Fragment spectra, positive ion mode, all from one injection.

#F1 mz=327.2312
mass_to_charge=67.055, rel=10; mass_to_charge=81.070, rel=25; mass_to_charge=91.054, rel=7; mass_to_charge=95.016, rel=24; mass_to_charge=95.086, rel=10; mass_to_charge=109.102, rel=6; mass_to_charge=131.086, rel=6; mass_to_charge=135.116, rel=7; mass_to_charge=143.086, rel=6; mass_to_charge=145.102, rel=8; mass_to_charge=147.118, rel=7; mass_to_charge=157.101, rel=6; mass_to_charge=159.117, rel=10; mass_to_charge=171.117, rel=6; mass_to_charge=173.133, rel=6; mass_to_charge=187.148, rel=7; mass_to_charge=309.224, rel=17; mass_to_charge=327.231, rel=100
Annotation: Composition C22H31O2+; not identified further. (p = 0.98). RT = 6.6 min.
Annotated peaks: 67.055 C5H7+; 81.070 C6H9+; 91.054 C7H7+; 95.086 C7H11+; 109.102 C8H13+; 131.086 C10H11+; 135.116 C10H15+; 145.102 C11H13+; 147.118 C11H15+; 157.101 C12H13+; 159.117 C12H15+; 171.117 C13H15+; 187.148 C14H19+; 327.231 C22H31O2+ precursor
Chance of each structure: 3b-Hydroxydesogestrel, C#CC1(O)CCC2C3CCC4=CC(O)CCC4C3C(=C)CC21CC as [M+H]+: 0.07; Medrysone, CC(=O)C1CCC2C3CC(C)C4=CC(=O)CCC4(C)C3C(O)CC12C as [M+H-H2O]+: 0.06; C#CC1(O)CCC2C3CCC4=CC(O)CCC4C3C(C=C)CC21C as [M+H]+: 0.05; Anordiol, C#CC1(O)CC2CCC3C(CCC4(C)C3CCC4(O)C#C)C2(C)C1 as [M+H]+: 0.04; C#CC1OC12CCC1C3CC=C4CC(O)CCC4(C)C3CCC12C as [M+H]+: 0.04; none of these: 0.74

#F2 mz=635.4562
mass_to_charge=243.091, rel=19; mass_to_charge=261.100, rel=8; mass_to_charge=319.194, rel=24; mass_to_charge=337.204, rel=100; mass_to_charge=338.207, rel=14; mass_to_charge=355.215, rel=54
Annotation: Unknown. RT = 6.6 min

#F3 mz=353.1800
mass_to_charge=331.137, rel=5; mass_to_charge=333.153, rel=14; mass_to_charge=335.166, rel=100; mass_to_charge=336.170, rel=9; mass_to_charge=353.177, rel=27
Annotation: No confident match or formula. RT = 6.6 min

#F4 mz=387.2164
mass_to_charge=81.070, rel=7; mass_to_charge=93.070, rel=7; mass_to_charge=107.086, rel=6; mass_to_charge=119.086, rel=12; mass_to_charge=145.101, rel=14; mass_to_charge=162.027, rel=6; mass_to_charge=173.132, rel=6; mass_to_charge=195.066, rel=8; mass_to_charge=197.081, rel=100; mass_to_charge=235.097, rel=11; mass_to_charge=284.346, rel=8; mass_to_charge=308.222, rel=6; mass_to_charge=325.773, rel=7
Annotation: Composition C23H31O5+; not identified further. (p = 0.96). RT = 6.6 min.
Annotated peaks: 81.070 C6H9+; 93.070 C7H9+; 107.086 C8H11+; 119.086 C9H11+; 145.101 C11H13+; 173.132 C13H17+; 195.066 C10H11O4+; 197.081 C10H13O4+; 235.097 C13H15O4+

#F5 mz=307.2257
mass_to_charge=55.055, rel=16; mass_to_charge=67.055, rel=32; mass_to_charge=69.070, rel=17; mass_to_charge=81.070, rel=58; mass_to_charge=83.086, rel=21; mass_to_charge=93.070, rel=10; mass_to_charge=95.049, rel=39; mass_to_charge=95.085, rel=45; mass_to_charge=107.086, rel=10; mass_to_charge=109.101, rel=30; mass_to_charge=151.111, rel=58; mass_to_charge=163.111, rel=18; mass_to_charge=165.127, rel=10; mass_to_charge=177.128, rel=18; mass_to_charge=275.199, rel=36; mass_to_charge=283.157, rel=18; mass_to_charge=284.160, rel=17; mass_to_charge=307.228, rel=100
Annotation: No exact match. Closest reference: FA 18:2;O ([M+H-H2O]+ 279.2319), shifted by +27.9949 (+CO). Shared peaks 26, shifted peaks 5. Ion formula C19H31O3+. The link is tentative. RT = 7.0 min.
Annotated peaks: 55.055 C4H7+; 67.055 C5H7+; 69.070 C5H9+; 81.070 C6H9+; 83.086 C6H11+; 93.070 C7H9+; 95.049 C6H7O+; 95.085 C7H11+; 107.086 C8H11+; 109.101 C8H13+; 151.111 C10H15O+; 163.111 C11H15O+; 165.127 C11H17O+; 177.128 C12H17O+; 307.228 C19H31O3+ precursor

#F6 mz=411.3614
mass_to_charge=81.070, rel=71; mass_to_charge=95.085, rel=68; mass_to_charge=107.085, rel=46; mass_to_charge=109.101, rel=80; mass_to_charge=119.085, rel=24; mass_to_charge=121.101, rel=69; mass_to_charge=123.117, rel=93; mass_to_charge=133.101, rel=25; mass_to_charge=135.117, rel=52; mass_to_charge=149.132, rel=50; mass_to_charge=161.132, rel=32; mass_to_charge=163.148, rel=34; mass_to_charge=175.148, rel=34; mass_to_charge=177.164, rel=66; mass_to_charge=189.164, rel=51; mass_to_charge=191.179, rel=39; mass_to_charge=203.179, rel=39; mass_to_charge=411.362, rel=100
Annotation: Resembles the [M+H-H2O]+ spectrum of Katonic acid methyl ester (COC(=O)C1(C)CCC2(C)CCC3(C)C(=CCC4C5(C)CCC(O)C(C)(C)C5CCC43C)C2C1, m/z 453.3727); the precursor differs by -C2H2O. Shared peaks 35, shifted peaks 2. That gives C29H47O+. Treat the relationship as a lead only. RT = 7.1 min.
Annotated peaks: 81.070 C6H9+; 95.085 C7H11+; 107.085 C8H11+; 109.101 C8H13+; 119.085 C9H11+; 121.101 C9H13+; 123.117 C9H15+; 133.101 C10H13+; 135.117 C10H15+; 149.132 C11H17+; 161.132 C12H17+; 163.148 C12H19+; 175.148 C13H19+; 177.164 C13H21+; 189.164 C14H21+; 191.179 C14H23+; 203.179 C15H23+; 411.362 C29H47O+ precursor

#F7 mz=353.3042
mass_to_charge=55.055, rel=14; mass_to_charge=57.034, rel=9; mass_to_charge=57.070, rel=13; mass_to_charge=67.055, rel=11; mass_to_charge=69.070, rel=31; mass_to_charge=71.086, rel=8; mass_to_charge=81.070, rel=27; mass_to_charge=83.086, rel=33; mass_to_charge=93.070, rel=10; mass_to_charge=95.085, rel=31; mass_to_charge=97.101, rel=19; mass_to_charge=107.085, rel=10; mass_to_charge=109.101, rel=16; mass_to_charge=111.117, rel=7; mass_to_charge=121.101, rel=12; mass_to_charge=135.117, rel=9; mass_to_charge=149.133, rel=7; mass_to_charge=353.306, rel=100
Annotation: Composition C22H41O3+; not identified further. (p = 1.00). RT = 7.1 min.
Annotated peaks: 55.055 C4H7+; 57.034 C3H5O+; 57.070 C4H9+; 67.055 C5H7+; 69.070 C5H9+; 71.086 C5H11+; 81.070 C6H9+; 83.086 C6H11+; 93.070 C7H9+; 95.085 C7H11+; 97.101 C7H13+; 107.085 C8H11+; 109.101 C8H13+; 111.117 C8H15+; 121.101 C9H13+; 135.117 C10H15+; 149.133 C11H17+; 353.306 C22H41O3+ precursor

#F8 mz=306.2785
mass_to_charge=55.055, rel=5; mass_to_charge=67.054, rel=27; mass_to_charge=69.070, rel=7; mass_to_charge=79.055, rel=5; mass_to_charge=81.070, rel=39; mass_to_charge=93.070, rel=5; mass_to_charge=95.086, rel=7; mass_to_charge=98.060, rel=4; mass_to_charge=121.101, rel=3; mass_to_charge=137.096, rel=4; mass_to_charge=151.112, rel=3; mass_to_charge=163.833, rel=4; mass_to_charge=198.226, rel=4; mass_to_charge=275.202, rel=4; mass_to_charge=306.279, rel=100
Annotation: Composition C20H36NO+; not identified further. (p = 1.00). RT = 7.4 min.
Annotated peaks: 55.055 C4H7+; 67.054 C5H7+; 69.070 C5H9+; 79.055 C6H7+; 81.070 C6H9+; 93.070 C7H9+; 95.086 C7H11+; 98.060 C5H8NO+; 121.101 C9H13+; 137.096 C9H13O+; 151.112 C10H15O+; 306.279 C20H36NO+ precursor

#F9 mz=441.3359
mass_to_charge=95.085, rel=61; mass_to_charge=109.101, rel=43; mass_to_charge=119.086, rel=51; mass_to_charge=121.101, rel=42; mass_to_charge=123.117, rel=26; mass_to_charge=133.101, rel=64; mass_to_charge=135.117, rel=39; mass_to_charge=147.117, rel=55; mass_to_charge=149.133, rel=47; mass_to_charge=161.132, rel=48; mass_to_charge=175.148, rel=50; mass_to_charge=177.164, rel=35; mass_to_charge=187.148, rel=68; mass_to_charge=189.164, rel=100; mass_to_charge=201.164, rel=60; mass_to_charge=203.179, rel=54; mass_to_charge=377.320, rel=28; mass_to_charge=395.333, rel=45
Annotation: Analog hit: arjunic acid | CC1(C)CCC2(C(=O)O)CCC3(C)C(=CCC4C5(C)CC(O)C(O)C(C)(C)C5CCC43C)C2C1O | [M+H-H2O]+ | delta -30.0106 | -CH2O. 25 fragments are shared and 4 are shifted. Ion formula C29H45O3+. The formula is firmer than the structure. RT = 7.7 min.
Annotated peaks: 95.085 C7H11+; 109.101 C8H13+; 119.086 C9H11+; 121.101 C9H13+; 123.117 C9H15+; 133.101 C10H13+; 135.117 C10H15+; 147.117 C11H15+; 149.133 C11H17+; 161.132 C12H17+; 175.148 C13H19+; 177.164 C13H21+; 187.148 C14H19+; 189.164 C14H21+; 201.164 C15H21+; 203.179 C15H23+; 377.320 C28H41+ (loss of CH2O2 + H2O)

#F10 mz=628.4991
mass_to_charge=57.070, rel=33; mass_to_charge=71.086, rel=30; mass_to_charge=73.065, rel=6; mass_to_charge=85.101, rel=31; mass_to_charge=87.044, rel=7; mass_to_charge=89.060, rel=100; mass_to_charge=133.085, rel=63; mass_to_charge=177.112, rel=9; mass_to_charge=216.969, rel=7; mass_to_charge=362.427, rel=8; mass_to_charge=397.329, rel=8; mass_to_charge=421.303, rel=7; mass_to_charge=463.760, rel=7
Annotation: Likely formula C32H66O10 ([M+NH4]+, ion C32H70NO10+). Class: Organooxygen compounds. (p = 0.95). RT = 7.8 min.
Annotated peaks: 57.070 C4H9+; 71.086 C5H11+; 73.065 C4H9O+; 85.101 C6H13+; 87.044 C4H7O2+; 89.060 C4H9O2+; 133.085 C6H13O3+; 177.112 C8H17O4+
Chance of each structure for C32H66O10 [M+NH4]+: CCCCCCCCCCCCCCOCCOCCOCCOCCOCCOCCOCCOCCOCCO: 0.50; none of these: 0.50

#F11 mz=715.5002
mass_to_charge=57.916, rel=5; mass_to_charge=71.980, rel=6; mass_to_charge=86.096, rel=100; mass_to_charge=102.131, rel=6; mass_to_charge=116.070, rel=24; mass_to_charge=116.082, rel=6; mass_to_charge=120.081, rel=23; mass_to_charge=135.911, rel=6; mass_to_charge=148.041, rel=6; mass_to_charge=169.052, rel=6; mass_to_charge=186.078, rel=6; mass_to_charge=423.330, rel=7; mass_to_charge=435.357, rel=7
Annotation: Likely formula C40H66N4O7 ([M+H]+, ion C40H67N4O7+). Class: Polypeptides. (p = 0.90). RT = 7.9 min.
Annotated peaks: 86.096 C5H12N+; 116.070 C5H10NO2+; 116.082 C4H10N3O+; 120.081 C8H10N+; 435.357 C26H47N2O3+

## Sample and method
Source: Mus musculus
Acquired on: Q Exactive
Method: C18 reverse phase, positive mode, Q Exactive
Material: stool
Treatment: BBS (control)
Extract: methanol-water (1:1)
Strain: C57BL/6N
Time: post stress
Sleep: sleep deprivation
Latitude and longitude as deposited: 42.06 N, 87.67 W
Data set: ONR Primary - Stool
Repository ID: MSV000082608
